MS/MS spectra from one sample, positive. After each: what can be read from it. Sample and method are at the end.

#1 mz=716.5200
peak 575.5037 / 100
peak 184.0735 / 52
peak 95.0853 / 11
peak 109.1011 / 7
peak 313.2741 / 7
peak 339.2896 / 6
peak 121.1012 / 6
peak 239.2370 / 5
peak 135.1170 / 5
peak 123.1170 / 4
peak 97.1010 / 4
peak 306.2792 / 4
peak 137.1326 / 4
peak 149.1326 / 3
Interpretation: Composition C39H75NO8P+; not identified further. Confidence 1.00. Retention 19.8 min.
Peak formulas, by exact mass: 575.5037 = C37H67O4+; 339.2896 = C21H39O3+; 313.2741 = C19H37O3+; 239.2370 = C16H31O+; 184.0735 = C5H15NO4P+; 135.1170 = C10H15+; 123.1170 = C9H15+; 121.1012 = C9H13+; 109.1011 = C8H13+; 95.0853 = C7H11+

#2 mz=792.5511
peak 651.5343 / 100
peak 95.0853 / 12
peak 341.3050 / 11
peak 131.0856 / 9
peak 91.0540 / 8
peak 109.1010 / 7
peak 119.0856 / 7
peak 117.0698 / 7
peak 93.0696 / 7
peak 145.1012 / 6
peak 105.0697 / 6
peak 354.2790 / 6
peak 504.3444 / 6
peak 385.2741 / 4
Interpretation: Fragments are those of a phosphatidylethanolamine. Mass fits PE 40:6, C45H78NO8P, as [M+H]+. Retention 20.8 min.
Peak formulas, by exact mass: 651.5343 = C43H71O4+; 504.3444 = C26H51NO6P+; 385.2741 = C25H37O3+; 354.2790 = C24H36NO+; 341.3050 = C21H41O3+; 145.1012 = C11H13+; 131.0856 = C10H11+; 119.0856 = C9H11+; 117.0698 = C9H9+; 109.1010 = C8H13+; 105.0697 = C8H9+; 95.0853 = C7H11+; 93.0696 = C7H9+; 91.0540 = C7H7+

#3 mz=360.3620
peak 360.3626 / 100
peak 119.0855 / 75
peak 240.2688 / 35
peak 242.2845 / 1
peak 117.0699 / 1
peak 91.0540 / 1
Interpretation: Composition C25H46N+; not identified further. Confidence 1.00. Retention 8.3 min.
Peak formulas, by exact mass: 360.3626 = C25H46N+ (precursor); 240.2688 = C16H34N+; 119.0855 = C9H11+

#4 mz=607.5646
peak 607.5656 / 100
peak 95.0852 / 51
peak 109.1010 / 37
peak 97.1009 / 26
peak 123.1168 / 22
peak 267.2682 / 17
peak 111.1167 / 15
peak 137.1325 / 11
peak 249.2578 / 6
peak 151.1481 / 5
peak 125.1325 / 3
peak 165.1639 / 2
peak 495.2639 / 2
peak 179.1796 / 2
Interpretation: Composition C39H75O4+; not identified further. Confidence 1.00. Retention 25.2 min.
Peak formulas, by exact mass: 607.5656 = C39H75O4+ (precursor); 267.2682 = C18H35O+; 249.2578 = C18H33+; 165.1639 = C12H21+; 151.1481 = C11H19+; 137.1325 = C10H17+; 125.1325 = C9H17+; 123.1168 = C9H15+; 111.1167 = C8H15+; 109.1010 = C8H13+; 97.1009 = C7H13+; 95.0852 = C7H11+

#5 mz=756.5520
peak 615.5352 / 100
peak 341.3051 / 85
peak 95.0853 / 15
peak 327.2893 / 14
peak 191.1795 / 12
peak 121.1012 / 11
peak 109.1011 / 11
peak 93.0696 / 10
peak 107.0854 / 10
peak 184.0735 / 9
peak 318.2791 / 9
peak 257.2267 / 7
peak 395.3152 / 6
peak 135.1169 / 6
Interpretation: Composition C42H79NO8P+; not identified further. Class: Glycerophospholipids. Confidence 1.00. Retention 21.7 min.
Peak formulas, by exact mass: 615.5352 = C40H71O4+; 395.3152 = C24H43O4+; 341.3051 = C21H41O3+; 327.2893 = C20H39O3+; 318.2791 = C21H36NO+; 257.2267 = C19H29+; 191.1795 = C14H23+; 184.0735 = C5H15NO4P+; 135.1169 = C10H15+; 121.1012 = C9H13+; 109.1011 = C8H13+; 107.0854 = C8H11+; 95.0853 = C7H11+; 93.0696 = C7H9+

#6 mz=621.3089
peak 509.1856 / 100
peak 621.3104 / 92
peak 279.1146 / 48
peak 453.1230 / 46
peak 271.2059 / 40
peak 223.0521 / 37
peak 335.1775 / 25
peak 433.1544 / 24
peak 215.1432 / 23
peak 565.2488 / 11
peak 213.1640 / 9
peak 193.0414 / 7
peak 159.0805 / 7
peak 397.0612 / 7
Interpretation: Likely formula C33H50O7P2 ([M+H]+, ion C33H51O7P2+). Confidence 0.96. Retention 12.5 min.
Candidates for C33H50O7P2 [M+H]+, with the chance of each: CC(C)(C)c1ccc(OP2OCC3(CO2)COP(=O)(Oc2ccc(C(C)(C)C)cc2C(C)(C)C)OC3)c(C(C)(C)C)c1 (0.30); CC(C)(C)c1ccc(OP2(=O)OCC3(CO2)COP(=O)(c2ccc(C(C)(C)C)cc2C(C)(C)C)OC3)c(C(C)(C)C)c1 (in silico) (0.04); none of these (0.66)
Peak formulas, by exact mass: 621.3104 = C33H51O7P2+ (precursor); 565.2488 = C29H43O7P2+ (loss of C4H8); 509.1856 = C25H35O7P2+; 453.1230 = C21H27O7P2+; 433.1544 = C19H31O7P2+; 397.0612 = C17H19O7P2+; 335.1775 = C19H28O3P+; 279.1146 = C15H20O3P+; 271.2059 = C19H27O+; 223.0521 = C11H12O3P+; 215.1432 = C15H19O+; 213.1640 = C16H21+; 159.0805 = C11H11O+

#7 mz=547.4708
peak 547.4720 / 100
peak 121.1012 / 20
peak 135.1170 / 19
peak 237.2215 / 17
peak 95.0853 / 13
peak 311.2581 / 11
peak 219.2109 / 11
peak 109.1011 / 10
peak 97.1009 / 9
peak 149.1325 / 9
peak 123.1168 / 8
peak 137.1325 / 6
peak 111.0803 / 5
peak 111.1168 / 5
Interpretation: Likely formula C35H64O5 ([M+H-H2O]+, ion C35H63O4+). Confidence 0.92. Retention 13.4 min.
Peak formulas, by exact mass: 547.4720 = C35H63O4+ (precursor); 311.2581 = C19H35O3+; 237.2215 = C16H29O+; 219.2109 = C16H27+; 149.1325 = C11H17+; 137.1325 = C10H17+; 135.1170 = C10H15+; 123.1168 = C9H15+; 121.1012 = C9H13+; 111.1168 = C8H15+; 111.0803 = C7H11O+; 109.1011 = C8H13+; 97.1009 = C7H13+; 95.0853 = C7H11+

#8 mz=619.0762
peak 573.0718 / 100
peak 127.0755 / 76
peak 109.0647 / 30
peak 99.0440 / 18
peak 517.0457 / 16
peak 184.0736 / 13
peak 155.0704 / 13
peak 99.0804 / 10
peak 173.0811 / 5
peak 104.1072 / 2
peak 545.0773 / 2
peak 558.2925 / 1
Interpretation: Best formula C23H22O20 as [M+H]+; not identified further. Retention 7.0 min.
Peak formulas, by exact mass: 573.0718 = C22H21O18+ (loss of CH2O2); 517.0457 = C19H17O17+; 184.0736 = C9H12O4+•; 173.0811 = C8H13O4+; 155.0704 = C8H11O3+; 127.0755 = C7H11O2+; 109.0647 = C7H9O+; 99.0804 = C6H11O+; 99.0440 = C5H7O2+

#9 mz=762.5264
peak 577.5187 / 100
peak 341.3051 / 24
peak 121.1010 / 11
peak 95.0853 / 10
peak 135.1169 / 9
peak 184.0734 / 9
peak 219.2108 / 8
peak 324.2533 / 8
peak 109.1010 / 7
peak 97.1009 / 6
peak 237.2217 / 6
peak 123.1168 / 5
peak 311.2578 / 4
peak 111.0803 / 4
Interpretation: phosphatidylserine; PS 34:1; C40H76NO10P; [M+H]+. Retention 17.7 min.
Peak formulas, by exact mass: 577.5187 = C37H69O4+; 341.3051 = C21H41O3+; 324.2533 = C19H34NO3+; 311.2578 = C19H35O3+; 237.2217 = C16H29O+; 219.2108 = C16H27+; 135.1169 = C10H15+; 123.1168 = C9H15+; 121.1010 = C9H13+; 111.0803 = C7H11O+; 109.1010 = C8H13+; 97.1009 = C7H13+; 95.0853 = C7H11+

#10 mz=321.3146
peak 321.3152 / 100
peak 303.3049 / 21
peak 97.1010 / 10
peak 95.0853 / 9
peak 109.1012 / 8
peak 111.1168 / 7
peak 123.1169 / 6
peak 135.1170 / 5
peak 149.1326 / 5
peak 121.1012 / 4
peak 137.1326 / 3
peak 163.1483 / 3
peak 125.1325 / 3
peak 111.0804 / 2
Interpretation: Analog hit: Lactobacillic acid | CCCCCCC1CC1CCCCCCCCCC(=O)O | [M+H-H2O]+ | delta +42.0470 | +C3H6. (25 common, 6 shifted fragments) That gives C22H41O+. Retention 14.1 min.
Peak formulas, by exact mass: 321.3152 = C22H41O+ (precursor); 303.3049 = C22H39+ (loss of H2O); 163.1483 = C12H19+; 149.1326 = C11H17+; 137.1326 = C10H17+; 135.1170 = C10H15+; 125.1325 = C9H17+; 123.1169 = C9H15+; 121.1012 = C9H13+; 111.1168 = C8H15+; 111.0804 = C7H11O+; 109.1012 = C8H13+; 97.1010 = C7H13+; 95.0853 = C7H11+

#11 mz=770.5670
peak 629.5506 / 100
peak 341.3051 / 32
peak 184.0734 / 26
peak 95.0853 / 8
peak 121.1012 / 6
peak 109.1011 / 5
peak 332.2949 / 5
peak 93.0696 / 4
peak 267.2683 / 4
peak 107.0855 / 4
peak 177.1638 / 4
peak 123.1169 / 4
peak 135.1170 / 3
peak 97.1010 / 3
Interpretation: Composition C43H81NO8P+; not identified further. Confidence 1.00. Retention 22.1 min.
Peak formulas, by exact mass: 629.5506 = C41H73O4+; 341.3051 = C21H41O3+; 332.2949 = C22H38NO+; 267.2683 = C18H35O+; 184.0734 = C5H15NO4P+; 121.1012 = C9H13+; 109.1011 = C8H13+; 107.0855 = C8H11+; 95.0853 = C7H11+; 93.0696 = C7H9+

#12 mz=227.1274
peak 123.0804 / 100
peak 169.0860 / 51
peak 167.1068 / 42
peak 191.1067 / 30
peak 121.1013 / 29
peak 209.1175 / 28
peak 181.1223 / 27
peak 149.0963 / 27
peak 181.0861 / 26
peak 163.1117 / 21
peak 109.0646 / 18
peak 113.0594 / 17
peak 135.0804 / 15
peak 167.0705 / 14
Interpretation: Composition C12H19O4+; not identified further. Confidence 1.00. Retention 4.2 min.
Peak formulas, by exact mass: 209.1175 = C12H17O3+ (loss of H2O); 191.1067 = C12H15O2+ (loss of 2 H2O); 181.1223 = C11H17O2+ (loss of CH2O2); 181.0861 = C10H13O3+ (loss of C2H6O); 169.0860 = C9H13O3+ (loss of C3H6O); 167.1068 = C10H15O2+ (loss of C2H4O2); 167.0705 = C9H11O3+ (loss of C3H8O); 163.1117 = C11H15O+ (loss of CH2O2 + H2O); 149.0963 = C10H13O+ (loss of C2H6O3); 135.0804 = C9H11O+ (loss of C3H8O3); 123.0804 = C8H11O+; 121.1013 = C9H13+; 113.0594 = C6H9O2+; 109.0646 = C7H9O+

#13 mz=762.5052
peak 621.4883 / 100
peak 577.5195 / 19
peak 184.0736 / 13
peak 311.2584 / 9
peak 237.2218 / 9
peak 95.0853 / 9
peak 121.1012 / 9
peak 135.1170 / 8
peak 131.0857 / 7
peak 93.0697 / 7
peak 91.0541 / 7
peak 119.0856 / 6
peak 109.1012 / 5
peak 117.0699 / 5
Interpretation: Composition C43H73NO8P+; not identified further. Confidence 1.00. Retention 17.1 min.
Peak formulas, by exact mass: 621.4883 = C41H65O4+; 577.5195 = C37H69O4+; 311.2584 = C19H35O3+; 237.2218 = C16H29O+; 184.0736 = C5H15NO4P+; 135.1170 = C10H15+; 131.0857 = C10H11+; 121.1012 = C9H13+; 119.0856 = C9H11+; 117.0699 = C9H9+; 109.1012 = C8H13+; 95.0853 = C7H11+; 93.0697 = C7H9+; 91.0541 = C7H7+

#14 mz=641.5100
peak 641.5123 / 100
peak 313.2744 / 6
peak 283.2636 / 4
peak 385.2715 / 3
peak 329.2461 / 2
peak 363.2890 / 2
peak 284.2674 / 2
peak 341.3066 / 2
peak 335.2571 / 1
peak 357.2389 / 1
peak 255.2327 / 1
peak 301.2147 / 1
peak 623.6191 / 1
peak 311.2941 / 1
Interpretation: Likely formula C39H70O5 ([M+Na]+, ion C39H70NaO5+). Confidence 1.00. Retention 23.2 min.
Peak formulas, by exact mass: 641.5123 = C39H70NaO5+ (precursor); 385.2715 = C23H38NaO3+; 363.2890 = C23H39O3+; 357.2389 = C21H34NaO3+; 335.2571 = C21H35O3+; 313.2744 = C19H37O3+; 311.2941 = C20H39O2+; 301.2147 = C18H30NaO2+; 283.2636 = C18H35O2+; 255.2327 = C16H31O2+

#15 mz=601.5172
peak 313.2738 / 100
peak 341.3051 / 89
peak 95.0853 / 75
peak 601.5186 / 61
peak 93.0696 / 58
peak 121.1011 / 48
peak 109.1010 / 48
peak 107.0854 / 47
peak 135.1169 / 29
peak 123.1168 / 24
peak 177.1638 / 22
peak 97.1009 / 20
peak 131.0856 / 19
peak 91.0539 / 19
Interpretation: Composition C39H69O4+; not identified further. Class: Glycerolipids. Confidence 0.97. Retention 20.8 min.
Peak formulas, by exact mass: 601.5186 = C39H69O4+ (precursor); 341.3051 = C21H41O3+; 313.2738 = C19H37O3+; 177.1638 = C13H21+; 135.1169 = C10H15+; 131.0856 = C10H11+; 123.1168 = C9H15+; 121.1011 = C9H13+; 109.1010 = C8H13+; 107.0854 = C8H11+; 97.1009 = C7H13+; 95.0853 = C7H11+; 93.0696 = C7H9+; 91.0539 = C7H7+

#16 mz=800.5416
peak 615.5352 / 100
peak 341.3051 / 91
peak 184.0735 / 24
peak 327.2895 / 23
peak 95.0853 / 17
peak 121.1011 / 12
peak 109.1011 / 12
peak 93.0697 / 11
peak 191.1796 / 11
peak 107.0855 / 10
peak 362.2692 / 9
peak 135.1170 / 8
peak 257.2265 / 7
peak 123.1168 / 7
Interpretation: Level 3: PS 37:3 | C43H78NO10P | [M+H]+. Only the total of carbons and double bonds is known. Retention 18.0 min.
Peak formulas, by exact mass: 615.5352 = C40H71O4+; 362.2692 = C22H36NO3+; 341.3051 = C21H41O3+; 327.2895 = C20H39O3+; 257.2265 = C19H29+; 191.1796 = C14H23+; 135.1170 = C10H15+; 123.1168 = C9H15+; 121.1011 = C9H13+; 109.1011 = C8H13+; 107.0855 = C8H11+; 95.0853 = C7H11+; 93.0697 = C7H9+

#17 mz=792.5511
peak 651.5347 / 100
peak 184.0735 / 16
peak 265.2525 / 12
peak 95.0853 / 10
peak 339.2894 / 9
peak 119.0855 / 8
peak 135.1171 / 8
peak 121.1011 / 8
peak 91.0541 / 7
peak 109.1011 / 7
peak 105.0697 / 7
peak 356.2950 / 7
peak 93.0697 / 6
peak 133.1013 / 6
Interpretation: Composition C45H79NO8P+; not identified further. Confidence 1.00. Retention 20.4 min.
Peak formulas, by exact mass: 651.5347 = C43H71O4+; 356.2950 = C24H38NO+; 339.2894 = C21H39O3+; 265.2525 = C18H33O+; 184.0735 = C5H15NO4P+; 135.1171 = C10H15+; 133.1013 = C10H13+; 121.1011 = C9H13+; 119.0855 = C9H11+; 109.1011 = C8H13+; 105.0697 = C8H9+; 95.0853 = C7H11+; 93.0697 = C7H9+; 91.0541 = C7H7+

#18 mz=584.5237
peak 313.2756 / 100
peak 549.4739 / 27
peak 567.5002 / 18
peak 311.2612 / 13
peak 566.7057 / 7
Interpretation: Composition C35H70NO5+; not identified further. Confidence 0.98. Retention 22.4 min.
Peak formulas, by exact mass: 567.5002 = C35H67O5+ (loss of NH3); 313.2756 = C22H35N+•; 311.2612 = C22H33N+•

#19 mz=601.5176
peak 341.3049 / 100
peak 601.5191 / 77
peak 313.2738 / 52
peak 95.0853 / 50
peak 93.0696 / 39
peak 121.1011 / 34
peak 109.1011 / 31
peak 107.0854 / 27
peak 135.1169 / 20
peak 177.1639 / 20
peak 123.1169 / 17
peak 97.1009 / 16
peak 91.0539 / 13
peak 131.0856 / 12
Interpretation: Composition C39H69O4+; not identified further. Confidence 0.97. Retention 17.0 min.
Peak formulas, by exact mass: 601.5191 = C39H69O4+ (precursor); 341.3049 = C21H41O3+; 313.2738 = C19H37O3+; 177.1639 = C13H21+; 135.1169 = C10H15+; 131.0856 = C10H11+; 123.1169 = C9H15+; 121.1011 = C9H13+; 109.1011 = C8H13+; 107.0854 = C8H11+; 97.1009 = C7H13+; 95.0853 = C7H11+; 93.0696 = C7H9+; 91.0539 = C7H7+

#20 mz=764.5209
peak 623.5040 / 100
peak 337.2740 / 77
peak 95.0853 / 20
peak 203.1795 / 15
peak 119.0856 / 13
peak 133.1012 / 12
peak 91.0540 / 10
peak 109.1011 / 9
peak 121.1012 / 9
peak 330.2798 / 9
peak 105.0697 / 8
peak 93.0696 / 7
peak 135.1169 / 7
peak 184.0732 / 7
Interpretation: Composition C43H75NO8P+; not identified further. Confidence 1.00. Retention 18.1 min.
Peak formulas, by exact mass: 623.5040 = C41H67O4+; 337.2740 = C21H37O3+; 330.2798 = C22H36NO+; 203.1795 = C15H23+; 184.0732 = C5H15NO4P+; 135.1169 = C10H15+; 133.1012 = C10H13+; 121.1012 = C9H13+; 119.0856 = C9H11+; 109.1011 = C8H13+; 105.0697 = C8H9+; 95.0853 = C7H11+; 93.0696 = C7H9+; 91.0540 = C7H7+

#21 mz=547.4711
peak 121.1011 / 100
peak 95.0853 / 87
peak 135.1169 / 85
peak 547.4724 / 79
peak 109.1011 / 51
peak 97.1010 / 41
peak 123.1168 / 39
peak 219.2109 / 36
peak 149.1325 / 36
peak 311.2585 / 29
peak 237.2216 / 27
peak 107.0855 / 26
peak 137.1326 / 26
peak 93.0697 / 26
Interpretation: Composition C35H63O4+; not identified further. Confidence 0.97. Retention 21.1 min.
Peak formulas, by exact mass: 547.4724 = C35H63O4+ (precursor); 311.2585 = C19H35O3+; 237.2216 = C16H29O+; 219.2109 = C16H27+; 149.1325 = C11H17+; 137.1326 = C10H17+; 135.1169 = C10H15+; 123.1168 = C9H15+; 121.1011 = C9H13+; 109.1011 = C8H13+; 107.0855 = C8H11+; 97.1010 = C7H13+; 95.0853 = C7H11+; 93.0697 = C7H9+

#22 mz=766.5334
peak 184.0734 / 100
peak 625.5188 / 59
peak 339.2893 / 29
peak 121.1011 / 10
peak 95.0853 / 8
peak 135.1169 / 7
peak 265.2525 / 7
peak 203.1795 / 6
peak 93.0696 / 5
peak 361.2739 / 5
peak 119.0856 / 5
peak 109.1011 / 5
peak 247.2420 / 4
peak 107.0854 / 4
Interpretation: Composition C43H77NO8P+; not identified further. Class: Glycerophospholipids. Confidence 1.00. Retention 19.9 min.
Peak formulas, by exact mass: 625.5188 = C41H69O4+; 361.2739 = C23H37O3+; 339.2893 = C21H39O3+; 265.2525 = C18H33O+; 247.2420 = C18H31+; 203.1795 = C15H23+; 184.0734 = C5H15NO4P+; 135.1169 = C10H15+; 121.1011 = C9H13+; 119.0856 = C9H11+; 109.1011 = C8H13+; 107.0854 = C8H11+; 95.0853 = C7H11+; 93.0696 = C7H9+

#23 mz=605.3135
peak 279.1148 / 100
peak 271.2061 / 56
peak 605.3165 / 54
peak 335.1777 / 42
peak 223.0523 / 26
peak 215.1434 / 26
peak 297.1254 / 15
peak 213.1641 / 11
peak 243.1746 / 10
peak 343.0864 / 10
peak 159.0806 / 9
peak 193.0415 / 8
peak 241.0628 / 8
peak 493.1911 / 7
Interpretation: Neutral formula C33H50O6P2 ([M+H]+); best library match Bis (2,4-di-tert-butylphenyl) pentaerythritol diphosphite, SMILES CC(C)(C)c1ccc(OP2OCC3(CO2)COP(Oc2ccc(C(C)(C)C)cc2C(C)(C)C)OC3)c(C(C)(C)C)c1. Retention 20.5 min.
Peak formulas, by exact mass: 605.3165 = C33H51O6P2+ (precursor); 335.1777 = C19H28O3P+; 279.1148 = C15H20O3P+; 271.2061 = C19H27O+; 243.1746 = C17H23O+; 223.0523 = C11H12O3P+; 215.1434 = C15H19O+; 213.1641 = C16H21+; 159.0806 = C11H11O+

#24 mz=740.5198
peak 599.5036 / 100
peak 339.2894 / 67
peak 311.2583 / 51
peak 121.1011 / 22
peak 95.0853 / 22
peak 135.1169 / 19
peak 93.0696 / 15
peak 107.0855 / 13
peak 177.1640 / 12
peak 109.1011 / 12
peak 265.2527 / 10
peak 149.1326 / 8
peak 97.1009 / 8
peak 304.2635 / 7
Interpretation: [M+H]+ of PE 36:4, C41H74NO8P (rule-based lipid annotation). Retention 19.1 min.
Peak formulas, by exact mass: 599.5036 = C39H67O4+; 339.2894 = C21H39O3+; 311.2583 = C19H35O3+; 304.2635 = C20H34NO+; 265.2527 = C18H33O+; 177.1640 = C13H21+; 149.1326 = C11H17+; 135.1169 = C10H15+; 121.1011 = C9H13+; 109.1011 = C8H13+; 107.0855 = C8H11+; 97.1009 = C7H13+; 95.0853 = C7H11+; 93.0696 = C7H9+

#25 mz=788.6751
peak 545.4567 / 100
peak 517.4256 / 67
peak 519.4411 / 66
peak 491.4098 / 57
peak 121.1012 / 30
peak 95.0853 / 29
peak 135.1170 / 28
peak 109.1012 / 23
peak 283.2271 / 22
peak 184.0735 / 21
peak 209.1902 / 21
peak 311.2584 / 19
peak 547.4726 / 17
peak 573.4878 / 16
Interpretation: triacylglycerol; TG 46:4; C49H86O6; [M+NH4]+. Only the total of carbons and double bonds is known. Retention 25.7 min.
Peak formulas, by exact mass: 573.4878 = C37H65O4+; 547.4726 = C35H63O4+; 545.4567 = C35H61O4+; 519.4411 = C33H59O4+; 517.4256 = C33H57O4+; 491.4098 = C31H55O4+; 311.2584 = C19H35O3+; 283.2271 = C17H31O3+; 209.1902 = C14H25O+; 135.1170 = C10H15+; 121.1012 = C9H13+; 109.1012 = C8H13+; 95.0853 = C7H11+

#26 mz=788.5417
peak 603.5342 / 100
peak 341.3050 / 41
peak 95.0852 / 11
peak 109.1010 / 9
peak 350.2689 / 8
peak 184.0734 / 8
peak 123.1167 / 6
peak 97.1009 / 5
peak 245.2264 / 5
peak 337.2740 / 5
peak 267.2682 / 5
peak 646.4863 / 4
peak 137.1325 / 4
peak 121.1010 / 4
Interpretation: PS 36:2, C42H78NO10P, [M+H]+; phosphatidylserine by its class-specific fragments. Retention 18.4 min.
Peak formulas, by exact mass: 603.5342 = C39H71O4+; 350.2689 = C21H36NO3+; 341.3050 = C21H41O3+; 337.2740 = C21H37O3+; 267.2682 = C18H35O+; 245.2264 = C18H29+; 123.1167 = C9H15+; 109.1010 = C8H13+; 97.1009 = C7H13+; 95.0852 = C7H11+

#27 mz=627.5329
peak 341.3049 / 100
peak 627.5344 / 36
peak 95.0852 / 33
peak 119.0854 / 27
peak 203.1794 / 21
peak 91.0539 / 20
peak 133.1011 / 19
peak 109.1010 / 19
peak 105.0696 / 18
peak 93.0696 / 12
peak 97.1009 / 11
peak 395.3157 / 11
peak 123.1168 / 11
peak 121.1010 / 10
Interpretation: Likely formula C41H72O5 ([M+H-H2O]+, ion C41H71O4+). Class: Glycerolipids. Confidence 0.95. Retention 21.3 min.
Peak formulas, by exact mass: 627.5344 = C41H71O4+ (precursor); 395.3157 = C24H43O4+; 341.3049 = C21H41O3+; 203.1794 = C15H23+; 133.1011 = C10H13+; 123.1168 = C9H15+; 121.1010 = C9H13+; 119.0854 = C9H11+; 109.1010 = C8H13+; 105.0696 = C8H9+; 97.1009 = C7H13+; 95.0852 = C7H11+; 93.0696 = C7H9+; 91.0539 = C7H7+

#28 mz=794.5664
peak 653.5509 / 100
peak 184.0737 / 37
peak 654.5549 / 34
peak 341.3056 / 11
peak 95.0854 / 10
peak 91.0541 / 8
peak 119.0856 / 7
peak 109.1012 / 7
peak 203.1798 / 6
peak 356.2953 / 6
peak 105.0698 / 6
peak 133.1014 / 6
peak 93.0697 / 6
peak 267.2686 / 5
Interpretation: Composition C45H81NO8P+; not identified further. Class: Glycerophospholipids. Confidence 1.00. Retention 21.8 min.
Peak formulas, by exact mass: 653.5509 = C43H73O4+; 356.2953 = C24H38NO+; 341.3056 = C21H41O3+; 267.2686 = C18H35O+; 203.1798 = C15H23+; 184.0737 = C5H15NO4P+; 133.1014 = C10H13+; 119.0856 = C9H11+; 109.1012 = C8H13+; 105.0698 = C8H9+; 95.0854 = C7H11+; 93.0697 = C7H9+; 91.0541 = C7H7+

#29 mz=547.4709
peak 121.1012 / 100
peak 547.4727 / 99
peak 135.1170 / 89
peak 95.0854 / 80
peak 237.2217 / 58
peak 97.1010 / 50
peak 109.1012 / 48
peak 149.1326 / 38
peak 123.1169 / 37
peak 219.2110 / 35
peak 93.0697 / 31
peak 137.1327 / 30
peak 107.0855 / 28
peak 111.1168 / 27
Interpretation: Likely formula C35H64O5 ([M+H-H2O]+, ion C35H63O4+). Confidence 0.92. Retention 25.0 min.
Peak formulas, by exact mass: 547.4727 = C35H63O4+ (precursor); 237.2217 = C16H29O+; 219.2110 = C16H27+; 149.1326 = C11H17+; 137.1327 = C10H17+; 135.1170 = C10H15+; 123.1169 = C9H15+; 121.1012 = C9H13+; 111.1168 = C8H15+; 109.1012 = C8H13+; 107.0855 = C8H11+; 97.1010 = C7H13+; 95.0854 = C7H11+; 93.0697 = C7H9+

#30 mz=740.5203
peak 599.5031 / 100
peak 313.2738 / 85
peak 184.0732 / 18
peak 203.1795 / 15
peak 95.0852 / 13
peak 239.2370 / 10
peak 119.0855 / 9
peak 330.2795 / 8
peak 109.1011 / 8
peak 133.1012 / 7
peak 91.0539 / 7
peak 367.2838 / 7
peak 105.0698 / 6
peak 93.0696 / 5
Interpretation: Composition C41H75NO8P+; not identified further. Confidence 1.00. Retention 19.5 min.
Peak formulas, by exact mass: 599.5031 = C39H67O4+; 367.2838 = C22H39O4+; 330.2795 = C22H36NO+; 313.2738 = C19H37O3+; 239.2370 = C16H31O+; 203.1795 = C15H23+; 184.0732 = C5H15NO4P+; 133.1012 = C10H13+; 119.0855 = C9H11+; 109.1011 = C8H13+; 105.0698 = C8H9+; 95.0852 = C7H11+; 93.0696 = C7H9+; 91.0539 = C7H7+

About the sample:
Species: Homo sapiens
MS platform: LTQ Orbitrap Velos
Method: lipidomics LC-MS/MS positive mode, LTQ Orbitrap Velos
Treatment: mock infection (no virus)
Time: 72 h
Material: hepatocarcinoma cell line cells
Extract: chloroform/methanol lipid phase (MPLEx)
Dataset: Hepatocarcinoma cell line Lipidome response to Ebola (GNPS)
